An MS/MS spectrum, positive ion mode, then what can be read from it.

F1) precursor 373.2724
m/z 109.0997/11 [C8H13+] 119.0850/18 [C9H11+] 121.1023/11 123.1154/10 [C9H15+] 131.0838/14 133.1030/10 134.1045/10 145.0991/18 149.1331/11 [C11H17+] 159.1170/26 [C12H15+] 161.1308/15 171.1215/10 193.1245/14 195.1178/10 199.1471/35 [C15H19+] 213.1621/26 [C16H21+] 214.1645/10 227.1424/12 [C16H19O+] 227.1776/12 [C17H23+] 228.9723/12 229.1545/12 254.2006/22 [C19H26+•] 255.2087/10 [C19H27+] 268.2646/24 273.1820/17 313.2138/17 [C21H29O2+ (loss of C3H8O)] 355.2623/100 [C24H35O2+ (loss of H2O)] 356.2710/12 [C24H36O2+•]
Call: Composition C24H37O3+; not identified further. RT = 485 s

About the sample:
Listed for the study as a whole: Homo sapiens, Rattus norvegicus
MS platform: maXis
Preparation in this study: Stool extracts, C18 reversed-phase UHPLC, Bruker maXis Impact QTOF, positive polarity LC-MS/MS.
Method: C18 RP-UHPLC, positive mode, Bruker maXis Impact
Material: stool
Study: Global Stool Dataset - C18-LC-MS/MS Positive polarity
Keywords: Stool
Repository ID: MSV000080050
